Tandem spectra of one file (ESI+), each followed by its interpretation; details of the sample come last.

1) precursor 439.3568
(439.356 | 9023) = C30H47O2+ precursor | (203.179 | 10000) = C15H23+ | (191.180 | 9551) = C14H23+ | (189.163 | 7241) = C14H21+
Annotation: Composition C30H47O2+; not identified further. Confidence 1.00.
Possible structures (probability): Oleanolic acid, CC1(C)CCC2(C(=O)O)CCC3(C)C(=CCC4C5(C)CCC(O)C(C)(C)C5CCC43C)C2C1 as [M+H-H2O]+ (0.07); CC1(C)CCC2(C(=O)O)CCC3(C)C(=CCC4C5(C)CC=CC(C)(C)C5CCC43C)C2C1 as [M+H]+ (0.05); Ursolic acid (Malol), CC1CC(C(=O)O)C2CCC3(C)C(=CCC4C5(C)CCC(O)C(C)(C)C5CCC43C)C2C1C as [M+H-H2O]+ (0.05); Dulcioic acid, CC1C(C(=O)O)CCC2(C)CCC3(C)C(=CCC4C5(C)CCC(O)C(C)(C)C5CCC43C)C12 as [M+H-H2O]+ (0.05); Maprounic acid b805169k075, CC1CCC2(C)CCC3(C)C(=CCC4C5(C)CCC(O)C(C)(C)C5CCC43C)C2C1C(=O)O as [M+H-H2O]+ (0.04); something else (0.74)

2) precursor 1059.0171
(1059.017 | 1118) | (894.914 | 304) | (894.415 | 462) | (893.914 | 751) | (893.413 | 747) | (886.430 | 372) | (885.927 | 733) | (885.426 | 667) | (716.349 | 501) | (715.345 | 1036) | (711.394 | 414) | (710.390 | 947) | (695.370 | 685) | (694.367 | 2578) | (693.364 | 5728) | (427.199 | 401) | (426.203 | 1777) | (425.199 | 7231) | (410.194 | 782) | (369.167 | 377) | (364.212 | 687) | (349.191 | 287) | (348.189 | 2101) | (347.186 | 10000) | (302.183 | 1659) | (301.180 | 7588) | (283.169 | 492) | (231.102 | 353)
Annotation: No confident match or formula.

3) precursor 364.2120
(364.212 | 687) = C20H30NO5+ precursor | (349.191 | 287) | (348.189 | 2101) | (347.186 | 10000) = C20H27O5+ (NH3 lost) | (319.191 | 106) | (303.186 | 209) | (302.183 | 1659) | (301.180 | 7588) = C19H25O3+ (CH5NO2 lost) | (283.169 | 492) = C19H23O2+ (CH7NO3 lost) | (241.122 | 102) | (231.102 | 353)
Annotation: C20H30NO5+; most likely C20H26O5 as [M+NH4]+. No structure assigned. Confidence 0.99.
Possible structures for C20H26O5 [M+NH4]+ (probability): Royleanonic acid, CC(C)C1=C(O)C2=C(C(=O)C1=O)C1(C(=O)O)CCCC(C)(C)C1CC2 (0.05); CC1CC2OC(=O)C3(C)CCCC(C)(C23)C12CC(=O)C1(C=COC1)O2 (0.04); CC1C(=O)CC23COC(=O)C2=CCCC3C1(C)CCC1COC(=O)C1 (0.04); Ballotinone, CC1C(=O)C2OC(=O)C3(C)CCCC(C)(C23)C1(O)CCc1ccoc1 (0.03); something else (0.84)
